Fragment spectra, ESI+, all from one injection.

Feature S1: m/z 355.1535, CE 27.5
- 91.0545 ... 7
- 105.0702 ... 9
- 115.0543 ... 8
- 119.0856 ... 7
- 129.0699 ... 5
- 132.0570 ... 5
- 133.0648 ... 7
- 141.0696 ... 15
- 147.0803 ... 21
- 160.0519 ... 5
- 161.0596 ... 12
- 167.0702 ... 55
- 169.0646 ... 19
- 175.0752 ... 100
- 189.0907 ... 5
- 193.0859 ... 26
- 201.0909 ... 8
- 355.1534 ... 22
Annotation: Composition C21H23O5+; not identified further. Confidence 0.99.
Peaks:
- 91.0545 = C7H7+
- 105.0702 = C8H9+
- 115.0543 = C9H7+
- 119.0856 = C9H11+
- 129.0699 = C10H9+
- 133.0648 = C9H9O+
- 141.0696 = C11H9+
- 147.0803 = C10H11O+
- 161.0596 = C10H9O2+
- 167.0702 = C9H11O3+
- 169.0646 = C12H9O+
- 175.0752 = C11H11O2+
- 189.0907 = C12H13O2+
- 193.0859 = C11H13O3+
- 201.0909 = C13H13O2+
- 355.1534 = C21H23O5+ (precursor)

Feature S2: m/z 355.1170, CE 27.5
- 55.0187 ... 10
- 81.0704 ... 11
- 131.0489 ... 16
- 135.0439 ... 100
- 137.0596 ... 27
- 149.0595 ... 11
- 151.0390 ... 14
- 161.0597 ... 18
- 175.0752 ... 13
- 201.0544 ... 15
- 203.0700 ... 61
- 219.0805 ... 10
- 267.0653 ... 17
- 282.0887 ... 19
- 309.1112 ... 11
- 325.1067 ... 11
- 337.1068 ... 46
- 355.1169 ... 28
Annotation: Composition C20H19O6+; not identified further. Confidence 1.00.
Peaks:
- 55.0187 = C3H3O+
- 81.0704 = C6H9+
- 131.0489 = C9H7O+
- 135.0439 = C8H7O2+
- 137.0596 = C8H9O2+
- 149.0595 = C9H9O2+
- 151.0390 = C8H7O3+
- 161.0597 = C10H9O2+
- 175.0752 = C11H11O2+
- 201.0544 = C12H9O3+
- 203.0700 = C12H11O3+
- 219.0805 = C16H11O+
- 267.0653 = C16H11O4+ (C4H8O2 lost)
- 282.0887 = C17H14O4+•
- 325.1067 = C19H17O5+ (CH2O lost)
- 337.1068 = C20H17O5+ (H2O lost)
- 355.1169 = C20H19O6+ (precursor)

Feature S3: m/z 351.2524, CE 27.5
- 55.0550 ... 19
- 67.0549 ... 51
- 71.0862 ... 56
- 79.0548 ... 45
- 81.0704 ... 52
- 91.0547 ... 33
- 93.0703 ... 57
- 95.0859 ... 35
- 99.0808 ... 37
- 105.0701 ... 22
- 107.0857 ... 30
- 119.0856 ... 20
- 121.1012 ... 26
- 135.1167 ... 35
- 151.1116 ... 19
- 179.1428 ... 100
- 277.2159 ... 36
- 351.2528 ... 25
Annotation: Composition C21H35O4+; not identified further. Confidence 1.00.
Peaks:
- 55.0550 = C4H7+
- 67.0549 = C5H7+
- 71.0862 = C5H11+
- 79.0548 = C6H7+
- 81.0704 = C6H9+
- 91.0547 = C7H7+
- 93.0703 = C7H9+
- 95.0859 = C7H11+
- 99.0808 = C6H11O+
- 105.0701 = C8H9+
- 107.0857 = C8H11+
- 119.0856 = C9H11+
- 121.1012 = C9H13+
- 135.1167 = C10H15+
- 151.1116 = C10H15O+
- 179.1428 = C12H19O+
- 277.2159 = C18H29O2+ (C3H6O2 lost)
- 351.2528 = C21H35O4+ (precursor)

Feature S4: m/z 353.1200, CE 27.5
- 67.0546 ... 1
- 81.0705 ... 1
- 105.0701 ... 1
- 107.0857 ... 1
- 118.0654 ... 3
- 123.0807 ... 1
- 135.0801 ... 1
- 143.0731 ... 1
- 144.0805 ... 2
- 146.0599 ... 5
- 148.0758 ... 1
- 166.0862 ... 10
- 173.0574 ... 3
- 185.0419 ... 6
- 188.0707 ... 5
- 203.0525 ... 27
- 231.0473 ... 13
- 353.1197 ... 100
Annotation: Likely formula C15H22O8 ([M+Na]+, ion C15H22NaO8+). Confidence 0.97.
Peaks:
- 123.0807 = C8H11O+
- 173.0574 = C9H10NaO2+
- 185.0419 = C6H10NaO5+
- 203.0525 = C6H12NaO6+
- 231.0473 = C7H12NaO7+
- 353.1197 = C15H22NaO8+ (precursor)

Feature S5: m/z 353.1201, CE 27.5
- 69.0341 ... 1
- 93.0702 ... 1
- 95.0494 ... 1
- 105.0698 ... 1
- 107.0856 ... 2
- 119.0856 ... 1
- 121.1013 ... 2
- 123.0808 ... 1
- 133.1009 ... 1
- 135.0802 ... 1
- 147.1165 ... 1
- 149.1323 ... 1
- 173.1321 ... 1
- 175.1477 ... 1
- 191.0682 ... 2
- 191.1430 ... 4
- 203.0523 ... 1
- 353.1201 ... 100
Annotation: Likely formula C15H22O8 ([M+Na]+, ion C15H22NaO8+). Confidence 0.96.
Peaks:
- 69.0341 = C4H5O+
- 93.0702 = C7H9+
- 95.0494 = C6H7O+
- 105.0698 = C8H9+
- 107.0856 = C8H11+
- 119.0856 = C9H11+
- 121.1013 = C9H13+
- 123.0808 = C8H11O+
- 133.1009 = C10H13+
- 135.0802 = C9H11O+
- 147.1165 = C11H15+
- 149.1323 = C11H17+
- 173.1321 = C13H17+
- 191.0682 = C9H12NaO3+
- 191.1430 = C13H19O+
- 203.0523 = C6H12NaO6+
- 353.1201 = C15H22NaO8+ (precursor)

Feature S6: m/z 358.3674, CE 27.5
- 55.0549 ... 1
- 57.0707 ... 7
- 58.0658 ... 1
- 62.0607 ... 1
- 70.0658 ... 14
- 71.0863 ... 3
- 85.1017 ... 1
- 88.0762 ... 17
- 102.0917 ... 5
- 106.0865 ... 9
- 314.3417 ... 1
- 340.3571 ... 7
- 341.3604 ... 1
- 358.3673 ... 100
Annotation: Composition C22H48NO2+; not identified further. Confidence 1.00.
Peaks:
- 57.0707 = C4H9+
- 71.0863 = C5H11+
- 85.1017 = C6H13+
- 314.3417 = C20H44NO+ (C2H4O lost)
- 340.3571 = C22H46NO+ (H2O lost)
- 358.3673 = C22H48NO2+ (precursor)

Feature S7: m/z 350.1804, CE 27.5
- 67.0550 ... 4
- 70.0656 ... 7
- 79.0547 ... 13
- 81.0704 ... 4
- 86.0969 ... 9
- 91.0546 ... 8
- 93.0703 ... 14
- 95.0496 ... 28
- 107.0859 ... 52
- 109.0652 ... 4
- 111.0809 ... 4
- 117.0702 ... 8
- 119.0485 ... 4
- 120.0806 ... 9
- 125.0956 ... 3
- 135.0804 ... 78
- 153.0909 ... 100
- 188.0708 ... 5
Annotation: Likely formula C15H24O8 ([M+NH4]+, ion C15H28NO8+). Confidence 0.95.
Peaks:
- 79.0547 = C6H7+
- 81.0704 = C6H9+
- 91.0546 = C7H7+
- 93.0703 = C7H9+
- 95.0496 = C6H7O+
- 107.0859 = C8H11+
- 109.0652 = C7H9O+
- 117.0702 = C9H9+
- 135.0804 = C9H11O+
- 153.0909 = C9H13O2+
- 188.0708 = C11H10NO2+

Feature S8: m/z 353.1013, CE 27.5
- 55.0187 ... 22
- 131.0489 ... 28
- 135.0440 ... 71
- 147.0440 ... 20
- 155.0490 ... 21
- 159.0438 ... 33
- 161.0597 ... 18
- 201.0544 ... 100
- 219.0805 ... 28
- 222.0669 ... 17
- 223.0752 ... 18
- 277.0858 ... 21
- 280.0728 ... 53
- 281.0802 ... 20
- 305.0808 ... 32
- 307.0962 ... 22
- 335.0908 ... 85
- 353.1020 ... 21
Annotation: Composition C20H17O6+; not identified further. Confidence 1.00.
Peaks:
- 55.0187 = C3H3O+
- 131.0489 = C9H7O+
- 135.0440 = C8H7O2+
- 147.0440 = C9H7O2+
- 155.0490 = C11H7O+
- 159.0438 = C10H7O2+
- 161.0597 = C10H9O2+
- 201.0544 = C12H9O3+
- 219.0805 = C16H11O+
- 222.0669 = C15H10O2+•
- 223.0752 = C15H11O2+
- 277.0858 = C18H13O3+ (C2H4O3 lost)
- 280.0728 = C17H12O4+•
- 281.0802 = C17H13O4+ (C3H4O2 lost)
- 305.0808 = C19H13O4+ (CH4O2 lost)
- 307.0962 = C19H15O4+ (CH2O2 lost)
- 335.0908 = C20H15O5+ (H2O lost)
- 353.1020 = C20H17O6+ (precursor)

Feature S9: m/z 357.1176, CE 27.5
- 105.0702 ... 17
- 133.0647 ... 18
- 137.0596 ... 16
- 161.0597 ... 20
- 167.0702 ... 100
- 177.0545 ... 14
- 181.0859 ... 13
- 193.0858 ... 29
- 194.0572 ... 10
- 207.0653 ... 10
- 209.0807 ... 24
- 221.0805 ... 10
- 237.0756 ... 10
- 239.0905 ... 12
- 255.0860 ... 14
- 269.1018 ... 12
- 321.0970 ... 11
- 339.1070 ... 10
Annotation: Composition C16H21O9+; not identified further. Confidence 0.98.
Peaks:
- 105.0702 = C8H9+
- 133.0647 = C9H9O+
- 137.0596 = C8H9O2+
- 161.0597 = C10H9O2+
- 167.0702 = C9H11O3+
- 177.0545 = C10H9O3+
- 181.0859 = C10H13O3+
- 193.0858 = C11H13O3+
- 194.0572 = C10H10O4+•
- 207.0653 = C11H11O4+
- 209.0807 = C11H13O4+
- 221.0805 = C12H13O4+
- 237.0756 = C12H13O5+
- 255.0860 = C12H15O6+
- 269.1018 = C13H17O6+ (C3H4O3 lost)
- 321.0970 = C16H17O7+ (2 H2O lost)
- 339.1070 = C16H19O8+ (H2O lost)

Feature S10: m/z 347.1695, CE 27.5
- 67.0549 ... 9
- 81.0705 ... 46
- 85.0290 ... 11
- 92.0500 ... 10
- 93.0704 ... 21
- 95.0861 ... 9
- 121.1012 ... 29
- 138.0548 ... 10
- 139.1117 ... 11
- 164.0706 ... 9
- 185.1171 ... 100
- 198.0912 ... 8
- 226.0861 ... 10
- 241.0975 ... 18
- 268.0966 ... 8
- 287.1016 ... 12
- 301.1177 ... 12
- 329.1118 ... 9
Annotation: Likely formula C16H26O8 ([M+H]+, ion C16H27O8+). Confidence 0.92.
Peaks:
- 67.0549 = C5H7+
- 81.0705 = C6H9+
- 85.0290 = C4H5O2+
- 93.0704 = C7H9+
- 95.0861 = C7H11+
- 121.1012 = C9H13+
- 139.1117 = C9H15O+
- 185.1171 = C10H17O3+

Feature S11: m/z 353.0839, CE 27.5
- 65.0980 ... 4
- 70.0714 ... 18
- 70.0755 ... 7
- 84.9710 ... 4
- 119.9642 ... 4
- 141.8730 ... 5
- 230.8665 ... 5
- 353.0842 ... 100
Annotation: No annotation.

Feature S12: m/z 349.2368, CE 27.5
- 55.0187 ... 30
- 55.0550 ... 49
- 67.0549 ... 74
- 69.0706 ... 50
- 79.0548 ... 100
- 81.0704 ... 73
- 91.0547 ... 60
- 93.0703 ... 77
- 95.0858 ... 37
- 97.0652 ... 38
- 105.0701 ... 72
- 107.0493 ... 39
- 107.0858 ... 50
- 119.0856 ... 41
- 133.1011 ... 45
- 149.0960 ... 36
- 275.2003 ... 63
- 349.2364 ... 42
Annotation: Composition C21H33O4+; not identified further. Confidence 1.00.
Chance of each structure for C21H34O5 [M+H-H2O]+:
- CCC=CCC1C(=O)C=CC1CCCCCCCC(=O)OCC(O)CO, p=38%
- not listed, p=62%
Peaks:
- 55.0187 = C3H3O+
- 55.0550 = C4H7+
- 67.0549 = C5H7+
- 69.0706 = C5H9+
- 79.0548 = C6H7+
- 81.0704 = C6H9+
- 91.0547 = C7H7+
- 93.0703 = C7H9+
- 95.0858 = C7H11+
- 97.0652 = C6H9O+
- 105.0701 = C8H9+
- 107.0493 = C7H7O+
- 107.0858 = C8H11+
- 119.0856 = C9H11+
- 133.1011 = C10H13+
- 149.0960 = C10H13O+
- 275.2003 = C18H27O2+ (C3H6O2 lost)
- 349.2364 = C21H33O4+ (precursor)

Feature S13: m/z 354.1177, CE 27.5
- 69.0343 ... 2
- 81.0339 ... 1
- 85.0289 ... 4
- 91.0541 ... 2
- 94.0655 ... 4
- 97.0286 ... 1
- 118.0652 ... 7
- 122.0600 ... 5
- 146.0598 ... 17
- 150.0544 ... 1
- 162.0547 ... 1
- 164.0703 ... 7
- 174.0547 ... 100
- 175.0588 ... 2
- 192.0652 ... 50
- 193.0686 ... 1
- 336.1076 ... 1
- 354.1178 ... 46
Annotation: Composition C16H20NO8+; not identified further. Confidence 1.00.
Peaks:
- 94.0655 = C6H8N+
- 118.0652 = C8H8N+
- 122.0600 = C7H8NO+
- 146.0598 = C9H8NO+
- 164.0703 = C9H10NO2+
- 174.0547 = C10H8NO2+
- 192.0652 = C10H10NO3+
- 354.1178 = C16H20NO8+ (precursor)

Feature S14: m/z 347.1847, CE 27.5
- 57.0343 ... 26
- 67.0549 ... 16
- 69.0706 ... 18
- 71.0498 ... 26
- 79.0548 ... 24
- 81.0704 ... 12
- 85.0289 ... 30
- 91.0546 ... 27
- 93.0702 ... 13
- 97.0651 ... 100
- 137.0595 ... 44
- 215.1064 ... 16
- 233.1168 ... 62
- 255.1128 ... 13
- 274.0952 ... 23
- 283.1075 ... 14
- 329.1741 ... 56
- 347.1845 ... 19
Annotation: Composition C20H27O5+; not identified further. Confidence 0.99.
Peaks:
- 57.0343 = C3H5O+
- 67.0549 = C5H7+
- 69.0706 = C5H9+
- 71.0498 = C4H7O+
- 79.0548 = C6H7+
- 81.0704 = C6H9+
- 85.0289 = C4H5O2+
- 91.0546 = C7H7+
- 93.0702 = C7H9+
- 97.0651 = C6H9O+
- 137.0595 = C8H9O2+
- 215.1064 = C14H15O2+
- 233.1168 = C14H17O3+
- 329.1741 = C20H25O4+ (H2O lost)
- 347.1845 = C20H27O5+ (precursor)

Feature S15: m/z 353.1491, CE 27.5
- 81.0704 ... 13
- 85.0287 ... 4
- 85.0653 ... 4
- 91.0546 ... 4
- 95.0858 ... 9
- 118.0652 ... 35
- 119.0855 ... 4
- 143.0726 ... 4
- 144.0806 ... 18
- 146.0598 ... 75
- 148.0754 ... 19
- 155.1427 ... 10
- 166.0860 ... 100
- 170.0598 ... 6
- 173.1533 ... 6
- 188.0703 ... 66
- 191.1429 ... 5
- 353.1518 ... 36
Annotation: Composition C20H21N2O4+; not identified further. Confidence 0.97.
Peaks:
- 81.0704 = C6H9+
- 85.0653 = C5H9O+
- 91.0546 = C7H7+
- 95.0858 = C7H11+
- 118.0652 = C8H8N+
- 144.0806 = C10H10N+
- 146.0598 = C9H8NO+
- 148.0754 = C9H10NO+
- 166.0860 = C9H12NO2+
- 170.0598 = C11H8NO+
- 188.0703 = C11H10NO2+
- 353.1518 = C20H21N2O4+ (precursor)

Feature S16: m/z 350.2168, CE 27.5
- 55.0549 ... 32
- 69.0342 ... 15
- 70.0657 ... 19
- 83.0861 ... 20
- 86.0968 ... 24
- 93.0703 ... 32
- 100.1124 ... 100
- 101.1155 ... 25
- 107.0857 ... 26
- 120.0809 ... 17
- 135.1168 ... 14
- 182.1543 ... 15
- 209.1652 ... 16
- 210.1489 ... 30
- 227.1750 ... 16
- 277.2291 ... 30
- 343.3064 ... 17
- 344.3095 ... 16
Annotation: Composition C16H32NO7+; not identified further. Confidence 0.98.
Peaks:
- 55.0549 = C4H7+
- 69.0342 = C4H5O+
- 83.0861 = C6H11+
- 93.0703 = C7H9+
- 107.0857 = C8H11+
- 135.1168 = C10H15+
- 182.1543 = C11H20NO+

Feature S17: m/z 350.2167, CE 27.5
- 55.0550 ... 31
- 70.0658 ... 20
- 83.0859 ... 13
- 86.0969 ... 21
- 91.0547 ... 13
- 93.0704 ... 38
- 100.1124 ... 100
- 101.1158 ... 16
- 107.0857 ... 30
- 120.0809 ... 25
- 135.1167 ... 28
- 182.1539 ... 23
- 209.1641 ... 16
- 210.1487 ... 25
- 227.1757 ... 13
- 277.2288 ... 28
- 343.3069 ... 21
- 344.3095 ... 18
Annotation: Composition C16H32NO7+; not identified further. Confidence 0.98.
Peaks:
- 55.0550 = C4H7+
- 83.0859 = C6H11+
- 91.0547 = C7H7+
- 93.0704 = C7H9+
- 107.0857 = C8H11+
- 135.1167 = C10H15+
- 182.1539 = C11H20NO+

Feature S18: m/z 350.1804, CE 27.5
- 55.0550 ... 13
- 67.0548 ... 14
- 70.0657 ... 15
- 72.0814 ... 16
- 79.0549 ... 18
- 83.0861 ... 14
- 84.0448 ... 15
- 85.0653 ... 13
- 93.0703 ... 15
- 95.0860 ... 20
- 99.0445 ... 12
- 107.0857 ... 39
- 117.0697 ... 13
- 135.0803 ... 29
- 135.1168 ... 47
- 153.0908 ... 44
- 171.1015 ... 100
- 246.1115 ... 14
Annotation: Likely formula C15H24O8 ([M+NH4]+, ion C15H28NO8+). Confidence 0.96.
Peaks:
- 55.0550 = C4H7+
- 67.0548 = C5H7+
- 79.0549 = C6H7+
- 83.0861 = C6H11+
- 85.0653 = C5H9O+
- 93.0703 = C7H9+
- 95.0860 = C7H11+
- 99.0445 = C5H7O2+
- 107.0857 = C8H11+
- 117.0697 = C9H9+
- 135.0803 = C9H11O+
- 135.1168 = C10H15+
- 153.0908 = C9H13O2+
- 171.1015 = C9H15O3+

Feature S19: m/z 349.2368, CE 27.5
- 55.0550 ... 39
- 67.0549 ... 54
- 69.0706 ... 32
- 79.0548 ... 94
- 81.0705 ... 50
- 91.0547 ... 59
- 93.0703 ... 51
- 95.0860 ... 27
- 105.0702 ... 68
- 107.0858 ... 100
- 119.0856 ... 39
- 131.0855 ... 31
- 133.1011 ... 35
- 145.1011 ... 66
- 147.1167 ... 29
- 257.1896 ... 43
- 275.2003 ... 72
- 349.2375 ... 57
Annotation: Composition C21H33O4+; not identified further. Confidence 1.00.
Chance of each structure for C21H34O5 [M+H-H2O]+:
- CCC=CCC1C(=O)C=CC1CCCCCCCC(=O)OCC(O)CO, p=38%
- not listed, p=62%
Peaks:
- 55.0550 = C4H7+
- 67.0549 = C5H7+
- 69.0706 = C5H9+
- 79.0548 = C6H7+
- 81.0705 = C6H9+
- 91.0547 = C7H7+
- 93.0703 = C7H9+
- 95.0860 = C7H11+
- 105.0702 = C8H9+
- 107.0858 = C8H11+
- 119.0856 = C9H11+
- 131.0855 = C10H11+
- 133.1011 = C10H13+
- 145.1011 = C11H13+
- 147.1167 = C11H15+
- 257.1896 = C18H25O+ (C3H8O3 lost)
- 275.2003 = C18H27O2+ (C3H6O2 lost)
- 349.2375 = C21H33O4+ (precursor)

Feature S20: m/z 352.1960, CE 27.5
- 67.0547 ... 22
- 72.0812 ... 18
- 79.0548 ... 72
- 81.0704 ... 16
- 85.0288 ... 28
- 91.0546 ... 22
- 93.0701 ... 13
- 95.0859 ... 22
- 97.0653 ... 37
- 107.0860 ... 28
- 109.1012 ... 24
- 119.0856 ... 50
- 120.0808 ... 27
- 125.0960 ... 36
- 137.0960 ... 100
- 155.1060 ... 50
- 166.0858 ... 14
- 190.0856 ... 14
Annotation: Composition C15H30NO8+; not identified further. Confidence 0.99.
Peaks:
- 67.0547 = C5H7+
- 79.0548 = C6H7+
- 81.0704 = C6H9+
- 85.0288 = C4H5O2+
- 91.0546 = C7H7+
- 93.0701 = C7H9+
- 95.0859 = C7H11+
- 97.0653 = C6H9O+
- 107.0860 = C8H11+
- 109.1012 = C8H13+
- 119.0856 = C9H11+
- 125.0960 = C8H13O+
- 137.0960 = C9H13O+
- 155.1060 = C9H15O2+
- 166.0858 = C9H12NO2+
- 190.0856 = C11H12NO2+

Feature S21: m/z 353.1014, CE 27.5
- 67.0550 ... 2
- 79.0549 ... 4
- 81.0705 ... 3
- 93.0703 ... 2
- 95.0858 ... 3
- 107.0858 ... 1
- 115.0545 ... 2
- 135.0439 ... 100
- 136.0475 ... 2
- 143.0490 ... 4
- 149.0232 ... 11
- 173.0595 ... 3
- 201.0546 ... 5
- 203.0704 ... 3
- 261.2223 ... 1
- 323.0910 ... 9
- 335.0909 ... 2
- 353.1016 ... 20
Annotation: Composition C20H17O6+; not identified further. Confidence 0.99.
Peaks:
- 79.0549 = C6H7+
- 135.0439 = C8H7O2+
- 149.0232 = C8H5O3+
- 201.0546 = C12H9O3+
- 323.0910 = C19H15O5+ (CH2O lost)
- 353.1016 = C20H17O6+ (precursor)

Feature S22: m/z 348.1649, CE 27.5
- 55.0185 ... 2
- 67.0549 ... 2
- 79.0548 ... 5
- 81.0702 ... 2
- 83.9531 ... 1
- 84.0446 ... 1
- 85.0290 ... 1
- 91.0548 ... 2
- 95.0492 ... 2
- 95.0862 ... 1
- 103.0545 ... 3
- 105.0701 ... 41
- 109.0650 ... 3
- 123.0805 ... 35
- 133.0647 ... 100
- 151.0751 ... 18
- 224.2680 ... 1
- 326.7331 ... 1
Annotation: Likely formula C15H22O8 ([M+NH4]+, ion C15H26NO8+). Confidence 0.98.
Peaks:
- 79.0548 = C6H7+
- 105.0701 = C8H9+
- 123.0805 = C8H11O+
- 133.0647 = C9H9O+
- 151.0751 = C9H11O2+

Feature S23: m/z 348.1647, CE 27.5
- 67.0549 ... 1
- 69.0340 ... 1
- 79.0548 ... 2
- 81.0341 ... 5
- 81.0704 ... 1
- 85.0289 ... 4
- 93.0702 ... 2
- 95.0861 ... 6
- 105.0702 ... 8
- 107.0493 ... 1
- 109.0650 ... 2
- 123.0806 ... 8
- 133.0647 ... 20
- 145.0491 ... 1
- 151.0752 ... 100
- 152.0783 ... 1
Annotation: Likely formula C15H22O8 ([M+NH4]+, ion C15H26NO8+). Confidence 1.00.
Peaks:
- 81.0341 = C5H5O+
- 95.0861 = C7H11+
- 105.0702 = C8H9+
- 123.0806 = C8H11O+
- 133.0647 = C9H9O+
- 151.0752 = C9H11O2+

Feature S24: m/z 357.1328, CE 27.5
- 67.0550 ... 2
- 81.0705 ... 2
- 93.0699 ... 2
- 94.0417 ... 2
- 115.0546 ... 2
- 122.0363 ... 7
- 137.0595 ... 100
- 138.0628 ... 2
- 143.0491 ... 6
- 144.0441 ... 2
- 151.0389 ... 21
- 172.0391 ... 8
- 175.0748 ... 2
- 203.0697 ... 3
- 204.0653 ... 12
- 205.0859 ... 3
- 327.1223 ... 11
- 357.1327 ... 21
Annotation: Composition C20H21O6+; not identified further. Confidence 1.00.
Chance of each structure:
- Pluviatilol, COc1cc(C2OCC3C(c4ccc5c(c4)OCO5)OCC23)ccc1O as [M+H]+, p=30%
- 6-hydroxypinoresinol, COc1cc(C2OCC3C2COC3(O)c2ccc(O)c(OC)c2)ccc1O as [M+H-H2O]+, p=22%
- 4alpha-hydroxypinoresinol, COc1cc(C2OC(O)C3C(c4ccc(O)c(OC)c4)OCC23)ccc1O as [M+H-H2O]+, p=8%
- COc1cc(C2OCC3(OC3c3ccc(O)c(OC)c3)C2CO)ccc1O as [M+H-H2O]+, p=5%
- not listed, p=35%
Peaks:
- 137.0595 = C8H9O2+
- 143.0491 = C10H7O+
- 151.0389 = C8H7O3+
- 327.1223 = C19H19O5+ (CH2O lost)
- 357.1327 = C20H21O6+ (precursor)

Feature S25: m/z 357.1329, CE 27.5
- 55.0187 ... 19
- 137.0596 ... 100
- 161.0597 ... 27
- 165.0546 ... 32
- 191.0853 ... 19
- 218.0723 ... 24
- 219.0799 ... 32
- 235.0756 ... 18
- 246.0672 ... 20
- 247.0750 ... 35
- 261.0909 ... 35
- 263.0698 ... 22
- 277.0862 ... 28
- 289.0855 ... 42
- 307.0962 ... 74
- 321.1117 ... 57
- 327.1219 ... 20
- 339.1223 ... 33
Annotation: Composition C20H21O6+; not identified further. Confidence 1.00.
Peaks:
- 55.0187 = C3H3O+
- 137.0596 = C8H9O2+
- 161.0597 = C10H9O2+
- 165.0546 = C9H9O3+
- 191.0853 = C15H11+
- 218.0723 = C16H10O+•
- 219.0799 = C16H11O+
- 235.0756 = C16H11O2+
- 246.0672 = C17H10O2+•
- 247.0750 = C17H11O2+
- 261.0909 = C18H13O2+ (C2H8O4 lost)
- 263.0698 = C17H11O3+ (C3H10O3 lost)
- 277.0862 = C18H13O3+ (C2H8O3 lost)
- 289.0855 = C19H13O3+ (CH8O3 lost)
- 307.0962 = C19H15O4+ (CH6O2 lost)
- 321.1117 = C20H17O4+ (2 H2O lost)
- 327.1219 = C19H19O5+ (CH2O lost)
- 339.1223 = C20H19O5+ (H2O lost)

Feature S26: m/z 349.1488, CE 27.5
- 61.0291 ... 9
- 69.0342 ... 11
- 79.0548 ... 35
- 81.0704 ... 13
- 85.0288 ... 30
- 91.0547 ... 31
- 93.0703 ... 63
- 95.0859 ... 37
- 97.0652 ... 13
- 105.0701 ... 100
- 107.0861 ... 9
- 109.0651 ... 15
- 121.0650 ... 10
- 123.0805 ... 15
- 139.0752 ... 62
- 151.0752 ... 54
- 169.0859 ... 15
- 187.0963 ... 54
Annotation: Likely formula C15H24O9 ([M+H]+, ion C15H25O9+). Confidence 0.95.
Peaks:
- 61.0291 = C2H5O2+
- 69.0342 = C4H5O+
- 79.0548 = C6H7+
- 81.0704 = C6H9+
- 85.0288 = C4H5O2+
- 91.0547 = C7H7+
- 93.0703 = C7H9+
- 95.0859 = C7H11+
- 97.0652 = C6H9O+
- 105.0701 = C8H9+
- 107.0861 = C8H11+
- 109.0651 = C7H9O+
- 121.0650 = C8H9O+
- 123.0805 = C8H11O+
- 139.0752 = C8H11O2+
- 151.0752 = C9H11O2+
- 169.0859 = C9H13O3+
- 187.0963 = C9H15O4+

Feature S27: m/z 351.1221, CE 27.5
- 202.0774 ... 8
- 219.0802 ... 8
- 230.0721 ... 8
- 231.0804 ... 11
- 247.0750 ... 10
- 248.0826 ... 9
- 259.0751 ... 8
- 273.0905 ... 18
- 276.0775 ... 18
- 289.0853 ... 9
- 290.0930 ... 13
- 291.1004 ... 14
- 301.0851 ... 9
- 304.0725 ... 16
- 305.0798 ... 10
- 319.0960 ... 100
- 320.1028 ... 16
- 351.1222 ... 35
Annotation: Composition C21H19O5+; not identified further. Confidence 1.00.
Peaks:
- 219.0802 = C16H11O+
- 231.0804 = C17H11O+
- 247.0750 = C17H11O2+
- 259.0751 = C18H11O2+ (C3H8O3 lost)
- 273.0905 = C19H13O2+ (C2H6O3 lost)
- 276.0775 = C18H12O3+•
- 289.0853 = C19H13O3+ (C2H6O2 lost)
- 290.0930 = C19H14O3+•
- 301.0851 = C20H13O3+ (CH6O2 lost)
- 304.0725 = C19H12O4+•
- 319.0960 = C20H15O4+ (CH4O lost)
- 351.1222 = C21H19O5+ (precursor)

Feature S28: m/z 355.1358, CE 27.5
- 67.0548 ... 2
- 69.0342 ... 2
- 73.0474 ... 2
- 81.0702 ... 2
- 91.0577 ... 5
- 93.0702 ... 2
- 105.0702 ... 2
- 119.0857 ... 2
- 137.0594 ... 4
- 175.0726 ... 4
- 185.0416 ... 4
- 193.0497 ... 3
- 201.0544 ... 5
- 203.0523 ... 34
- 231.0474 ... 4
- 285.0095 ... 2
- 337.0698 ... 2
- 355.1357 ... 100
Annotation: Likely formula C15H24O8 ([M+Na]+, ion C15H24NaO8+). Confidence 0.99.
Chance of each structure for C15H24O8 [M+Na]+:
- CC1(O)CCC2=CCOC(OC3OC(CO)C(O)C(O)C3O)C21, p=32%
- not listed, p=68%
Peaks:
- 67.0548 = C5H7+
- 69.0342 = C4H5O+
- 81.0702 = C6H9+
- 93.0702 = C7H9+
- 105.0702 = C8H9+
- 119.0857 = C9H11+
- 137.0594 = C8H9O2+
- 175.0726 = C9H12NaO2+
- 185.0416 = C6H10NaO5+
- 193.0497 = C10H9O4+
- 201.0544 = C12H9O3+
- 203.0523 = C6H12NaO6+
- 231.0474 = C7H12NaO7+
- 355.1357 = C15H24NaO8+ (precursor)

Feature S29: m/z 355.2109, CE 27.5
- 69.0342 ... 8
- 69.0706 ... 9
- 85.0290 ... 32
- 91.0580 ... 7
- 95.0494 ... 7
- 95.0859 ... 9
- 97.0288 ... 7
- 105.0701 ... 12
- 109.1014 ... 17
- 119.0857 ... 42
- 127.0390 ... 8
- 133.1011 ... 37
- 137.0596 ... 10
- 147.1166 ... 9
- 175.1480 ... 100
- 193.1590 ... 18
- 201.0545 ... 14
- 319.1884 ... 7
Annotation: Composition C19H31O6+; not identified further. Confidence 1.00.
Peaks:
- 69.0342 = C4H5O+
- 69.0706 = C5H9+
- 85.0290 = C4H5O2+
- 95.0494 = C6H7O+
- 95.0859 = C7H11+
- 97.0288 = C5H5O2+
- 105.0701 = C8H9+
- 109.1014 = C8H13+
- 119.0857 = C9H11+
- 127.0390 = C6H7O3+
- 133.1011 = C10H13+
- 137.0596 = C8H9O2+
- 147.1166 = C11H15+
- 175.1480 = C13H19+
- 193.1590 = C13H21O+

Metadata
Source given for the study: Catalpa ovata
MS platform: Q Exactive
Study: Reference metabolome of Catalpa ovata, several tissues, redundant spectra removed
